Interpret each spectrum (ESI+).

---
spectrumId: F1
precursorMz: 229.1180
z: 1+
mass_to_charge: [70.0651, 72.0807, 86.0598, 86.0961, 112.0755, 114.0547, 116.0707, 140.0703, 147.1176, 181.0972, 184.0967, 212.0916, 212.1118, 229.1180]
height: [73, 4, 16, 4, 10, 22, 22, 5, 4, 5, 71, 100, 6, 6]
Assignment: Likely formula C10H16N2O4 ([M+H]+, ion C10H17N2O4+). Likely class: Carboxylic acids and derivatives. (p = 0.98). RT = 132 s.
Peak assignments: 70.0651 = C4H8N+; 72.0807 = C4H10N+; 86.0598 = C4H8NO+; 112.0755 = C6H10NO+; 114.0547 = C5H8NO2+; 116.0707 = C5H10NO2+; 140.0703 = C7H10NO2+ loss of C3H7NO2; 181.0972 = C9H13N2O2+ loss of CH4O2; 184.0967 = C9H14NO3+ loss of CH3NO; 212.0916 = C10H14NO4+ loss of NH3; 229.1180 = precursor
Possible structures for C10H16N2O4 [M+H]+ (probability): NC(=O)CCCC(=O)N1CCCC1C(=O)O (in silico) (21%); other (79%)

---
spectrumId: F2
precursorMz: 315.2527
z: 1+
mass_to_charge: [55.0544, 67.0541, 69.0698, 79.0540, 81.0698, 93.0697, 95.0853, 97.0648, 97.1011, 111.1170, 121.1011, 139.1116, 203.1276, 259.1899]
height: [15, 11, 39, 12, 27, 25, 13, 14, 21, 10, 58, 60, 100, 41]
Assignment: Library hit: Dibutyl sebacate; C18H34O4; [M+H]+; O(CCCC)C(=O)CCCCCCCCC(=O)OCCCC. Class: Lipids and lipid-like molecules > Fatty Acyls. RT = 137 s.
Peak assignments: 55.0544 = C4H7+; 67.0541 = C5H7+; 69.0698 = C5H9+; 79.0540 = C6H7+; 81.0698 = C6H9+; 93.0697 = C7H9+; 95.0853 = C7H11+; 97.0648 = C6H9O+; 97.1011 = C7H13+; 111.1170 = C8H15+; 121.1011 = C9H13+; 139.1116 = C9H15O+; 203.1276 = C10H19O4+; 259.1899 = C14H27O4+ from *OC(=O)CCCCCCCCC(=O)OCCCC

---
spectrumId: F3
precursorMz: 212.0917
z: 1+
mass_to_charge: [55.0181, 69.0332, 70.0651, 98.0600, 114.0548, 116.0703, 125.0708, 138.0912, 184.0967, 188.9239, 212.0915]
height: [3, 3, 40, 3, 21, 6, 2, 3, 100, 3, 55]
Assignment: Ion formula C10H14NO4+; adduct and structure open. Likely class: Carboxylic acids and derivatives. (p = 0.99). RT = 139 s.
Peak assignments: 70.0651 = C4H8N+; 114.0548 = C5H8NO2+ loss of C5H6O2; 116.0703 = C5H10NO2+ loss of C5H4O2; 184.0967 = C9H14NO3+ loss of CO; 212.0915 = precursor

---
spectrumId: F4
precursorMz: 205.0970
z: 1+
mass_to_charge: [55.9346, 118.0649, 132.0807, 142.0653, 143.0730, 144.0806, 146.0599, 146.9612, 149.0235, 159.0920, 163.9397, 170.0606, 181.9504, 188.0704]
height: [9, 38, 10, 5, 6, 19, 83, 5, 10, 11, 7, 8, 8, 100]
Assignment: Tryptophan, C11H12N2O2, [M+H]+, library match (level 2). SMILES NC(Cc1c[nH]c2ccccc12)C(=O)O. Belongs to Indoles and derivatives. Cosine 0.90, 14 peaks. RT = 145 s.
Peak assignments: 118.0649 = C8H8N+ from *c1c[nH]c2ccccc12; 132.0807 = C9H10N+ from *Cc1c[nH]c2ccccc12; 142.0653 = C10H8N+ loss of CH5NO2; 144.0806 = C10H10N+ loss of CH3NO2; 146.0599 = C9H8NO+ loss of C2H5NO; 159.0920 = C10H11N2+ tryptophan immonium; 170.0606 = C11H8NO+ loss of H2O + NH3; 188.0704 = C11H10NO2+ loss of NH3

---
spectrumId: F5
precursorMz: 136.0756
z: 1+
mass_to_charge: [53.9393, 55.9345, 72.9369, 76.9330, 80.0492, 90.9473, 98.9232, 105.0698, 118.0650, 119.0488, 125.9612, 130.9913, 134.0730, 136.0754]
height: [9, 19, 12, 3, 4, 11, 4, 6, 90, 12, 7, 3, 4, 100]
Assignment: Ion formula C8H10NO+; adduct and structure open. (p = 0.99). RT = 147 s.
Peak assignments: 80.0492 = C5H6N+ loss of C3H4O; 118.0650 = C8H8N+ loss of H2O; 119.0488 = C8H7O+ loss of NH3; 136.0754 = precursor

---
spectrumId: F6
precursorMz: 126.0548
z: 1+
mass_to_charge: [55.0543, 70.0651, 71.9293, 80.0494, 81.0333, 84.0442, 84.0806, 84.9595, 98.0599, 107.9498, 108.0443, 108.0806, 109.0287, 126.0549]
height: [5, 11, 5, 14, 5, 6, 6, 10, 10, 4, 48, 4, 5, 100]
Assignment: Likely formula C6H7NO2 ([M+H]+, ion C6H8NO2+). (p = 0.92). RT = 149 s.
Peak assignments: 55.0543 = C4H7+ loss of C2HNO2; 70.0651 = C4H8N+ loss of C2O2; 80.0494 = C5H6N+ loss of CH2O2; 81.0333 = C5H5O+ loss of CH3NO; 84.0442 = C4H6NO+ loss of C2H2O; 98.0599 = C5H8NO+ loss of CO; 108.0443 = C6H6NO+ loss of H2O; 109.0287 = C6H5O2+ loss of NH3; 126.0549 = precursor
Possible structures for C6H7NO2 [M+H]+ (probability): 4-Aminocatechol, Nc1ccc(O)c(O)c1 (13%); 3-aminobenzene-1,2-diol, Nc1cccc(O)c1O (3%); 4-aminobenzene-1,3-diol, Nc1ccc(O)cc1O (3%); other (81%)

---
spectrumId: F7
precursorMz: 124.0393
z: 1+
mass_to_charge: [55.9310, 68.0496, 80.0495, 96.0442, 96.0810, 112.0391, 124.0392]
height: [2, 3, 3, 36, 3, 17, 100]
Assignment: Ion formula C6H6NO2+; adduct and structure open. (p = 1.00). RT = 158 s.
Peak assignments: 68.0496 = C4H6N+ loss of C2O2; 80.0495 = C5H6N+ loss of CO2; 96.0442 = C5H6NO+ loss of CO; 124.0392 = precursor

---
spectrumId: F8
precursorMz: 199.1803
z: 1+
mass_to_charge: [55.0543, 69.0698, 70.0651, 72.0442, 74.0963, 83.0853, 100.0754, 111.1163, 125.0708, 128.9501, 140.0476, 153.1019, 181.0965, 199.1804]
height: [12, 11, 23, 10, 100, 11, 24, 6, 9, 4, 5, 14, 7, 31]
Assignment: Likely formula C11H22N2O ([M+H]+, ion C11H23N2O+). Likely class: Organic carbonic acids and derivatives. (p = 0.98). RT = 166 s.
Peak assignments: 55.0543 = C4H7+; 69.0698 = C5H9+; 70.0651 = C4H8N+; 72.0442 = C3H6NO+; 74.0963 = C4H12N+; 83.0853 = C6H11+; 100.0754 = C5H10NO+ loss of C6H13N; 111.1163 = C8H15+ loss of C3H8N2O; 199.1804 = precursor
Possible structures for C11H22N2O [M+H]+ (probability): 3-cyclohexyl-1,1-diethylurea, CCN(CC)C(=O)NC1CCCCC1 (39%); 3-(cyclopentylmethyl)-1,1-diethylurea, CCN(CC)C(=O)NCC1CCCC1 (3%); other (58%)

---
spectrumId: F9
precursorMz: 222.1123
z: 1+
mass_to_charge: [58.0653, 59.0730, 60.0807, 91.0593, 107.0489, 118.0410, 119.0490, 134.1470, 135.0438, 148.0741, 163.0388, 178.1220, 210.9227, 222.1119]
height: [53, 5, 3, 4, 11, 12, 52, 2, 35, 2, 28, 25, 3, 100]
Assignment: Ion formula C12H16NO3+; adduct and structure open. (p = 1.00). RT = 168 s.
Peak assignments: 58.0653 = C3H8N+; 60.0807 = C3H10N+; 107.0489 = C7H7O+; 118.0410 = C8H6O+•; 119.0490 = C8H7O+; 135.0438 = C8H7O2+ loss of C4H9NO; 163.0388 = C9H7O3+ loss of C3H9N; 178.1220 = C11H16NO+ loss of CO2; 222.1119 = precursor

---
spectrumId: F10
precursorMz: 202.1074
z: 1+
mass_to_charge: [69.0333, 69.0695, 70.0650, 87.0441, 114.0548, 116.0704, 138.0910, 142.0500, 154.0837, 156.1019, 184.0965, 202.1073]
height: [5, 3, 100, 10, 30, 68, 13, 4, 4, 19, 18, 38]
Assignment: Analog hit: 3-hydroxybutyroyl 2-aminopentanoic acid | CCCC(NC(=O)CC(C)O)C(=O)O | [M+H]+ | delta -2.0157 | -H2. (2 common, 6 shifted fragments) So [M+H]+ of C9H15NO4. Reads as two fewer hydrogens (one more ring or double bond). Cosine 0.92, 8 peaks. RT = 173 s.
Peak assignments: 69.0333 = C4H5O+; 70.0650 = C4H8N+; 87.0441 = C4H7O2+; 114.0548 = C5H8NO2+ loss of C4H8O2; 116.0704 = C5H10NO2+ loss of C4H6O2; 138.0910 = C8H12NO+ loss of CH2O2 + H2O; 156.1019 = C8H14NO2+ loss of CH2O2; 184.0965 = C9H14NO3+ loss of H2O; 202.1073 = precursor

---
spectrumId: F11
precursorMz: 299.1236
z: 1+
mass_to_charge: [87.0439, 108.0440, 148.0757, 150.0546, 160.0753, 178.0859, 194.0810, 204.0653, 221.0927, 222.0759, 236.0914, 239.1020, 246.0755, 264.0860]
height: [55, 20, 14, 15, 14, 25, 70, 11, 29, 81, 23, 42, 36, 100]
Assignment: Ion formula C13H19N2O6+; adduct and structure open. (p = 0.94). RT = 175 s.
Peak assignments: 87.0439 = C4H7O2+; 108.0440 = C6H6NO+; 148.0757 = C9H10NO+; 150.0546 = C8H8NO2+; 160.0753 = C10H10NO+; 178.0859 = C10H12NO2+; 194.0810 = C10H12NO3+; 204.0653 = C11H10NO3+ loss of C2H9NO3; 222.0759 = C11H12NO4+ loss of C2H7NO2; 236.0914 = C12H14NO4+ loss of CH5NO2; 239.1020 = C11H15N2O4+ loss of C2H4O2; 246.0755 = C13H12NO4+ loss of 2 H2O + NH3; 264.0860 = C13H14NO5+ loss of H2O + NH3

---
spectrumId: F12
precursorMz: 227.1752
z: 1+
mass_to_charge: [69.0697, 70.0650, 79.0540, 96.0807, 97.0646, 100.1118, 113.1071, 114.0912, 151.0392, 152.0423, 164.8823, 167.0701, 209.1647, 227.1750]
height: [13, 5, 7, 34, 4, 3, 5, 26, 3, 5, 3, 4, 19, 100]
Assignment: Ion formula C12H23N2O2+; adduct and structure open. (p = 0.99). RT = 178 s.
Peak assignments: 69.0697 = C5H9+; 70.0650 = C4H8N+; 79.0540 = C6H7+; 96.0807 = C6H10N+; 97.0646 = C6H9O+; 100.1118 = C6H14N+; 113.1071 = C6H13N2+; 114.0912 = C6H12NO+; 209.1647 = C12H21N2O+ loss of H2O; 227.1750 = precursor

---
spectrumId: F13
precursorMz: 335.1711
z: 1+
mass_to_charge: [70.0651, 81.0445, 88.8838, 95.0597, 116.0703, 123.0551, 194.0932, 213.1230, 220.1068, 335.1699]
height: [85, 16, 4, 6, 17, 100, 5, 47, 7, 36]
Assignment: Likely formula C16H22N4O4 ([M+H]+, ion C16H23N4O4+). Likely class: Carboxylic acids and derivatives. (p = 0.98). RT = 181 s.
Peak assignments: 70.0651 = C4H8N+; 81.0445 = C4H5N2+; 95.0597 = C5H7N2+; 116.0703 = C5H10NO2+; 123.0551 = C6H7N2O+; 213.1230 = C10H17N2O3+; 220.1068 = C11H14N3O2+; 335.1699 = precursor
Possible structures for C16H22N4O4 [M+H]+ (probability): O=C(O)C1CCCN1C(=O)C1CCCN1C(=O)CCc1cnc[nH]1 (in silico) (22%); other (78%)

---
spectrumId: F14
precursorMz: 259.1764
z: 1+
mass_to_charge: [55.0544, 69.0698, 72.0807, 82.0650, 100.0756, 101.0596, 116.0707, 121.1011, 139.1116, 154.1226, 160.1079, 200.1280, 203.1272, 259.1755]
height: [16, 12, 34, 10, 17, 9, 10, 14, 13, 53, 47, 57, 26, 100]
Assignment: Likely formula C11H22N4O3 ([M+H]+, ion C11H23N4O3+). Likely class: Carboxylic acids and derivatives. (p = 0.97). RT = 186 s.
Peak assignments: 55.0544 = C4H7+; 69.0698 = C5H9+; 72.0807 = C4H10N+; 82.0650 = C5H8N+; 100.0756 = C5H10NO+; 101.0596 = C5H9O2+; 116.0707 = C5H10NO2+; 121.1011 = C9H13+; 139.1116 = C9H15O+; 154.1226 = C9H16NO+; 160.1079 = C6H14N3O2+ loss of C5H9NO; 200.1280 = C10H18NO3+ loss of CH5N3; 259.1755 = precursor
Possible structures for C11H22N4O3 [M+H]+ (probability): CC(C)C(NC(=O)CCCCNC(=N)N)C(=O)O (in silico) (18%); 5-[5-(diaminomethylideneamino)pentanoylamino]pentanoic acid, NC(N)=NCCCCC(=O)NCCCCC(=O)O (4%); other (78%)

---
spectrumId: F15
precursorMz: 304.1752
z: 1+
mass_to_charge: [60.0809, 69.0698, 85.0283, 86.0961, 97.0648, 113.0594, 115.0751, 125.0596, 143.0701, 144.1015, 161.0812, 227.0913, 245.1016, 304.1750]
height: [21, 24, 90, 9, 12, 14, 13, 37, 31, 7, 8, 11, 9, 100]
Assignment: Lipid: CAR 7:1;O2 (C14H25NO6, [M+H]+). RT = 187 s.
Peak assignments: 60.0809 = C3H10N+; 69.0698 = C5H9+; 85.0283 = C4H5O2+; 86.0961 = C5H12N+; 97.0648 = C6H9O+; 113.0594 = C6H9O2+; 115.0751 = C6H11O2+; 125.0596 = C7H9O2+; 143.0701 = C7H11O3+; 144.1015 = C7H14NO2+; 161.0812 = C7H13O4+; 227.0913 = C11H15O5+ loss of C3H11NO; 245.1016 = C11H17O6+ loss of C3H9N; 304.1750 = precursor

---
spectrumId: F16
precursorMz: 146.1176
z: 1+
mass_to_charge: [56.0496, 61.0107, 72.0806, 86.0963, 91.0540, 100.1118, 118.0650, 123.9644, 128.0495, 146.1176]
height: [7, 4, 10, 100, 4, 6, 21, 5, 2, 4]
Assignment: Ion formula C7H16NO2+; adduct and structure open. Likely class: Carboxylic acids and derivatives. (p = 1.00). RT = 191 s.
Peak assignments: 56.0496 = C3H6N+ loss of C4H10O2; 72.0806 = C4H10N+ loss of C3H6O2; 86.0963 = C5H12N+ loss of C2H4O2; 100.1118 = C6H14N+ loss of CH2O2; 146.1176 = precursor

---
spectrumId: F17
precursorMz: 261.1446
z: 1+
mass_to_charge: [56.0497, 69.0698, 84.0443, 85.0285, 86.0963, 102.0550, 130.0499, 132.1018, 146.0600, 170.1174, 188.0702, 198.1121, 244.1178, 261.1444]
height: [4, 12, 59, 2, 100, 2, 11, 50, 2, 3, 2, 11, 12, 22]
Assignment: Putatively gamma-Glutamylleucine (C11H20N2O5, [M+H]+): CC(C)CC(NC(=O)CCC(N)C(=O)O)C(=O)O Isomers are not excluded. Class: Organic acids and derivatives > Carboxylic acids and derivatives. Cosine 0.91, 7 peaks. RT = 192 s.
Peak assignments: 56.0497 = C3H6N+; 84.0443 = C4H6NO+; 86.0963 = C5H12N+; 102.0550 = C4H8NO2+; 130.0499 = C5H8NO3+; 132.1018 = C6H14NO2+; 170.1174 = C9H16NO2+ loss of C2H5NO3; 198.1121 = C10H16NO3+ loss of CH5NO2; 244.1178 = C11H18NO5+ loss of NH3; 261.1444 = precursor

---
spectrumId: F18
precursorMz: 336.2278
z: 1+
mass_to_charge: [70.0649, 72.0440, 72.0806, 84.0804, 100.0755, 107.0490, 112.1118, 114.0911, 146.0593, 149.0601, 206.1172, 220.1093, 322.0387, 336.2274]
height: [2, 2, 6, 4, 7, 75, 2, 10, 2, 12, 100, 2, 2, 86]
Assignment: Likely formula C18H29N3O3 ([M+H]+, ion C18H30N3O3+). Likely class: Phenols. (p = 0.98). RT = 194 s.
Peak assignments: 72.0806 = C4H10N+; 100.0755 = C5H10NO+; 107.0490 = C7H7O+; 114.0911 = C6H12NO+; 149.0601 = C9H9O2+; 206.1172 = C12H16NO2+; 336.2274 = precursor
Possible structures for C18H29N3O3 [M+H]+ (probability): CC(=O)NCCCCNCCCNC(=O)CCc1ccc(O)cc1 (in silico) (20%); CC(=O)NCCCNCCCCNC(=O)CCc1ccc(O)cc1 (in silico) (3%); other (77%)

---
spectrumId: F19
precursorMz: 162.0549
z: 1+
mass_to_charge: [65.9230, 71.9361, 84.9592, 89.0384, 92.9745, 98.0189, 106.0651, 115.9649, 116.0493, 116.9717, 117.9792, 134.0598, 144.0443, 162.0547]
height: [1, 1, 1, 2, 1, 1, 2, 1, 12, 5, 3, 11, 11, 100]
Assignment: Likely formula C9H7NO2 ([M+H]+, ion C9H8NO2+). Likely class: Quinolines and derivatives. (p = 0.95). RT = 197 s.
Peak assignments: 89.0384 = C7H5+ loss of C2H3NO2; 106.0651 = C7H8N+ loss of C2O2; 116.0493 = C8H6N+ loss of CH2O2; 134.0598 = C8H8NO+ loss of CO; 144.0443 = C9H6NO+ loss of H2O; 162.0547 = precursor
Possible structures for C9H7NO2 [M+H]+ (probability): Quinoline-4,8-diol, Oc1ccnc2c(O)cccc12 (6%); quinoline-2,6-diol, Oc1ccc2nc(O)ccc2c1 (5%); 1,5-isoquinolinediol, O=c1[nH]ccc2c(O)cccc12 (4%); 4,6-Dihydroxyquinoline, O=c1cc[nH]c2ccc(O)cc12 (4%); other (81%)

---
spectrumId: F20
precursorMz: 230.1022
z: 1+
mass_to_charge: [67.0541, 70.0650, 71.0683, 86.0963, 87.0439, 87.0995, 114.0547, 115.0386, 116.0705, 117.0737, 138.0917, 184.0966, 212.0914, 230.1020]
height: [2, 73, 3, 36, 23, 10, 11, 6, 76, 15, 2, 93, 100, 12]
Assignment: Likely formula C10H15NO5 ([M+H]+, ion C10H16NO5+). Likely class: Carboxylic acids and derivatives. (p = 0.98). RT = 197 s.
Peak assignments: 70.0650 = C4H8N+; 86.0963 = C5H12N+; 87.0439 = C4H7O2+; 114.0547 = C5H8NO2+; 115.0386 = C5H7O3+; 116.0705 = C5H10NO2+; 184.0966 = C9H14NO3+ loss of CH2O2; 212.0914 = C10H14NO4+ loss of H2O; 230.1020 = precursor
Possible structures for C10H15NO5 [M+H]+ (probability): 1-(4-carboxybutanoyl)pyrrolidine-2-carboxylic acid, O=C(O)CCCC(=O)N1CCCC1C(=O)O (16%); CC(CC(=O)O)C(=O)N1CCCC1C(=O)O (16%); 1-[(3R)-3-carboxybutanoyl]pyrrolidine-2-carboxylic acid, CC(CC(=O)N1CCCC1C(=O)O)C(=O)O (16%); other (52%)

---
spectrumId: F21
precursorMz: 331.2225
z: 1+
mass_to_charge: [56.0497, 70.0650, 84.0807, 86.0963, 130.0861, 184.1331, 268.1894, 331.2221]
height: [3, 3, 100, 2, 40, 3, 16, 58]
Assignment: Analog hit: Lys-C8:0 | CCCCCCCC(=O)NC(CCCCN)C(=O)O | [M+H]+ | delta +58.0055 | +C2H2O2. (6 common, 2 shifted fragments) So [M+H]+ of C16H30N2O5. The formula is firmer than the structure. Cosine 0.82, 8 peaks. RT = 197 s.
Peak assignments: 70.0650 = C4H8N+; 84.0807 = C5H10N+; 86.0963 = C5H12N+; 130.0861 = C6H12NO2+; 184.1331 = C10H18NO2+; 268.1894 = C15H26NO3+ loss of CH5NO2; 331.2221 = precursor

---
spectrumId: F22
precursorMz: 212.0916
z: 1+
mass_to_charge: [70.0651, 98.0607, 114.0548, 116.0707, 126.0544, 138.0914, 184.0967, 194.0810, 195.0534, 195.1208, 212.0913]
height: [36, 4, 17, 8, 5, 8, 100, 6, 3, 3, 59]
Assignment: Ion formula C10H14NO4+; adduct and structure open. Likely class: Carboxylic acids and derivatives. (p = 0.99). RT = 198 s.
Peak assignments: 70.0651 = C4H8N+; 114.0548 = C5H8NO2+ loss of C5H6O2; 116.0707 = C5H10NO2+ loss of C5H4O2; 126.0544 = C6H8NO2+ loss of C4H6O2; 138.0914 = C8H12NO+ loss of C2H2O3; 184.0967 = C9H14NO3+ loss of CO; 194.0810 = C10H12NO3+ loss of H2O; 212.0913 = precursor

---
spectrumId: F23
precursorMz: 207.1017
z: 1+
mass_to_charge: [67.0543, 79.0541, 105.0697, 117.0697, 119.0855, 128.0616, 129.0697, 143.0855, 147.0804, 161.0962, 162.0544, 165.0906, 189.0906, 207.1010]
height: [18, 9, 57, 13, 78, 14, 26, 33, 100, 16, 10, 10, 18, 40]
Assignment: Ion formula C12H15O3+; adduct and structure open. (p = 1.00). RT = 199 s.
Peak assignments: 67.0543 = C5H7+; 79.0541 = C6H7+; 105.0697 = C8H9+; 117.0697 = C9H9+ loss of C3H6O3; 119.0855 = C9H11+ loss of C3H4O3; 128.0616 = C10H8+•; 129.0697 = C10H9+ loss of C2H6O3; 143.0855 = C11H11+ loss of CH2O2 + H2O; 147.0804 = C10H11O+ loss of C2H4O2; 161.0962 = C11H13O+ loss of CH2O2; 165.0906 = C10H13O2+ loss of C2H2O; 189.0906 = C12H13O2+ loss of H2O; 207.1010 = precursor

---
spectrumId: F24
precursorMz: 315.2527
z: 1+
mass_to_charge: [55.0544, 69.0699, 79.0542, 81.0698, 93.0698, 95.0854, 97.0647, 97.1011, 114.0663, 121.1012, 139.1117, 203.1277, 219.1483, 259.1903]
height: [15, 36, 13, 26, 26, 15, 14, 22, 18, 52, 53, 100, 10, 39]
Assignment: Dibutyl sebacate, C18H34O4, [M+H]+, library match (level 2). SMILES C(C)CCOC(=O)CCCCCCCCC(=O)OCCCC. Class: Fatty Acyls. RT = 201 s.
Peak assignments: 55.0544 = C4H7+; 69.0699 = C5H9+; 79.0542 = C6H7+; 81.0698 = C6H9+; 93.0698 = C7H9+; 95.0854 = C7H11+; 97.0647 = C6H9O+; 97.1011 = C7H13+; 121.1012 = C9H13+; 139.1117 = C9H15O+; 203.1277 = C10H19O4+; 259.1903 = C14H27O4+ from *OC(=O)CCCCCCCCC(=O)OCCCC

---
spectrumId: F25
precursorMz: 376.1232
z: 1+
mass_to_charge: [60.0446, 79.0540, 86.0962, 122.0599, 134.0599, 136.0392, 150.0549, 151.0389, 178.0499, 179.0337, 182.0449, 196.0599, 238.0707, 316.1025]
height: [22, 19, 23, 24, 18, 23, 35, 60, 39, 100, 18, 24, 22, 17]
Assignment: Ion formula C15H22NO10+; adduct and structure open. (p = 1.00). RT = 201 s.
Peak assignments: 60.0446 = C2H6NO+; 79.0540 = C6H7+; 86.0962 = C5H12N+; 122.0599 = C7H8NO+; 134.0599 = C8H8NO+; 136.0392 = C7H6NO2+; 150.0549 = C8H8NO2+; 151.0389 = C8H7O3+; 178.0499 = C9H8NO3+; 179.0337 = C9H7O4+; 182.0449 = C8H8NO4+; 196.0599 = C9H10NO4+; 238.0707 = C11H12NO5+; 316.1025 = C13H18NO8+ loss of C2H4O2

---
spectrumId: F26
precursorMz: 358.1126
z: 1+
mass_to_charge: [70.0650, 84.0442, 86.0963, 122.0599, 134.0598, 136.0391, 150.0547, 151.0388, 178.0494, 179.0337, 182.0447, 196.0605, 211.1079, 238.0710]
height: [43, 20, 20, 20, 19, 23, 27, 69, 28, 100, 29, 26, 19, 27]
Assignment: Ion formula C15H20NO9+; adduct and structure open. Likely class: Carboxylic acids and derivatives. (p = 1.00). RT = 204 s.
Peak assignments: 70.0650 = C4H8N+; 84.0442 = C4H6NO+; 86.0963 = C5H12N+; 122.0599 = C7H8NO+; 134.0598 = C8H8NO+; 136.0391 = C7H6NO2+; 150.0547 = C8H8NO2+; 151.0388 = C8H7O3+; 178.0494 = C9H8NO3+; 179.0337 = C9H7O4+; 182.0447 = C8H8NO4+; 196.0605 = C9H10NO4+; 238.0710 = C11H12NO5+

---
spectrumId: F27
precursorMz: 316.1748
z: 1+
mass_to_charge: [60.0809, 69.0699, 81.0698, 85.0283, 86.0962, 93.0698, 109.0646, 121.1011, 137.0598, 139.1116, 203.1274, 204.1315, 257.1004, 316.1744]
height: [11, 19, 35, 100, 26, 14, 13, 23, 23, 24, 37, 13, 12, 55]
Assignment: Level 3: CAR 8:2;O2 | C15H25NO6 | [M+H]+. RT = 206 s.
Peak assignments: 60.0809 = C3H10N+; 69.0699 = C5H9+; 81.0698 = C6H9+; 85.0283 = C4H5O2+; 86.0962 = C5H12N+; 93.0698 = C7H9+; 109.0646 = C7H9O+; 121.1011 = C9H13+; 137.0598 = C8H9O2+; 139.1116 = C9H15O+; 203.1274 = C10H19O4+; 316.1744 = precursor

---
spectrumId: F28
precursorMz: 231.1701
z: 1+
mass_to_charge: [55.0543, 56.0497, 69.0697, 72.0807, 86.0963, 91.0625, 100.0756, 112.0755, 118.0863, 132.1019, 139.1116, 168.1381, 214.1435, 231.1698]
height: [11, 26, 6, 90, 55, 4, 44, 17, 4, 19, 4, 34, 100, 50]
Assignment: Likely formula C11H22N2O3 ([M+H]+, ion C11H23N2O3+). Likely class: Carboxylic acids and derivatives. (p = 0.97). RT = 206 s.
Peak assignments: 55.0543 = C4H7+; 56.0497 = C3H6N+; 69.0697 = C5H9+; 72.0807 = C4H10N+; 86.0963 = C5H12N+; 100.0756 = C5H10NO+; 112.0755 = C6H10NO+; 132.1019 = C6H14NO2+ loss of C5H9NO; 139.1116 = C9H15O+ loss of C2H8N2O2; 168.1381 = C10H18NO+ loss of CH5NO2; 214.1435 = C11H20NO3+ loss of NH3; 231.1698 = precursor
Possible structures for C11H22N2O3 [M+H]+ (probability): Valylleucine, CC(C)CC(NC(=O)C(N)C(C)C)C(=O)O (15%); ValylIsoleucine, CCC(C)C(NC(=O)C(N)C(C)C)C(=O)O (9%); other (76%)

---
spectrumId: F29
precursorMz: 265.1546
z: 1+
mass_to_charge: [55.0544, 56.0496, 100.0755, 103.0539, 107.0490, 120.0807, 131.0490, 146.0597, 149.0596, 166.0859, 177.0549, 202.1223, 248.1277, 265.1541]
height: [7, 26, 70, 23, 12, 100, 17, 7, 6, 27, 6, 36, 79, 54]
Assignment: Ion formula C14H21N2O3+; adduct and structure open. Likely class: Carboxylic acids and derivatives. (p = 1.00). RT = 211 s.
Peak assignments: 55.0544 = C4H7+; 56.0496 = C3H6N+; 100.0755 = C5H10NO+; 103.0539 = C8H7+; 107.0490 = C7H7O+; 120.0807 = C8H10N+; 131.0490 = C9H7O+; 146.0597 = C9H8NO+; 149.0596 = C9H9O2+; 166.0859 = C9H12NO2+ loss of C5H9NO; 177.0549 = C10H9O3+ loss of C4H12N2; 202.1223 = C13H16NO+ loss of CH5NO2; 248.1277 = C14H18NO3+ loss of NH3; 265.1541 = precursor

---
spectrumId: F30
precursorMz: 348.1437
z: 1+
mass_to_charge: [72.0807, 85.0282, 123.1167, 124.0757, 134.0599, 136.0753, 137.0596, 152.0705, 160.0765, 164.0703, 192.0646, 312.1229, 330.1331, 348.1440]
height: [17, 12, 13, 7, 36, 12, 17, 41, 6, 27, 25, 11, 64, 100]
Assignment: Formula only (level 4): C18H21NO6, [M+H]+. RT = 211 s.
Peak assignments: 72.0807 = C4H10N+; 85.0282 = C4H5O2+; 123.1167 = C9H15+; 124.0757 = C7H10NO+; 134.0599 = C8H8NO+; 136.0753 = C8H10NO+; 137.0596 = C8H9O2+; 152.0705 = C8H10NO2+; 164.0703 = C9H10NO2+; 192.0646 = C10H10NO3+; 312.1229 = C18H18NO4+ loss of 2 H2O; 330.1331 = C18H20NO5+ loss of H2O; 348.1440 = precursor

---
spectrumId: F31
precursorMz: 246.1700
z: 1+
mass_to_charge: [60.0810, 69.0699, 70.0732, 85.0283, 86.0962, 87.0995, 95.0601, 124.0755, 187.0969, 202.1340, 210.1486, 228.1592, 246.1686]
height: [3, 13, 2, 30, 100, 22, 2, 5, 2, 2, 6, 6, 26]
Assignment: Ion formula C12H24NO4+; adduct and structure open. Likely class: Carboxylic acids and derivatives. (p = 0.92). RT = 212 s.
Peak assignments: 69.0699 = C5H9+; 85.0283 = C4H5O2+; 86.0962 = C5H12N+; 124.0755 = C7H10NO+; 210.1486 = C12H20NO2+ loss of 2 H2O; 228.1592 = C12H22NO3+ loss of H2O; 246.1686 = precursor

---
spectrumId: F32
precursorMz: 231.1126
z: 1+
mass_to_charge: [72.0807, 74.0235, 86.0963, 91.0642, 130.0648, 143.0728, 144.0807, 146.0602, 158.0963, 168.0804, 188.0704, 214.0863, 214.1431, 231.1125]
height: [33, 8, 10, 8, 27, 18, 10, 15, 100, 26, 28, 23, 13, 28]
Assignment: Tentative: Tetrahydroharman-3-carboxylic acid (C13H14N2O2, [M+H]+), CC1NC(C(=O)O)Cc2c1[nH]c1ccccc21, or a close isomer. (Alkaloids and derivatives > Harmala alkaloids). RT = 212 s.
Peak assignments: 74.0235 = C2H4NO2+; 130.0648 = C9H8N+; 143.0728 = C10H9N+•; 144.0807 = C10H10N+ loss of C3H5NO2; 146.0602 = C9H8NO+ loss of C4H7NO; 158.0963 = C11H12N+ loss of C2H3NO2; 168.0804 = C12H10N+ loss of CH5NO2; 188.0704 = C11H10NO2+ loss of C2H5N; 214.0863 = C13H12NO2+ loss of NH3; 231.1125 = precursor

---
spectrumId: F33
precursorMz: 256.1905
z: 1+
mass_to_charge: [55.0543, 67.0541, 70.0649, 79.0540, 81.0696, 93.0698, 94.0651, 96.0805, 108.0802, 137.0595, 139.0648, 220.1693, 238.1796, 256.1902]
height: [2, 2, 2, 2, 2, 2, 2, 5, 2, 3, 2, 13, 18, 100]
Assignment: Ion formula C14H26NO3+; adduct and structure open. (p = 1.00). RT = 213 s.
Peak assignments: 55.0543 = C4H7+; 67.0541 = C5H7+; 70.0649 = C4H8N+; 79.0540 = C6H7+; 81.0696 = C6H9+; 93.0698 = C7H9+; 94.0651 = C6H8N+; 96.0805 = C6H10N+; 108.0802 = C7H10N+; 137.0595 = C8H9O2+; 220.1693 = C14H22NO+ loss of 2 H2O; 238.1796 = C14H24NO2+ loss of H2O; 256.1902 = precursor

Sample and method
Species: Mus musculus
Acquired on: Q Exactive
Extract: 70% methanol
Genotype: Baat knockout
Material: feces
Data set: BAAT knockout mouse metabolome
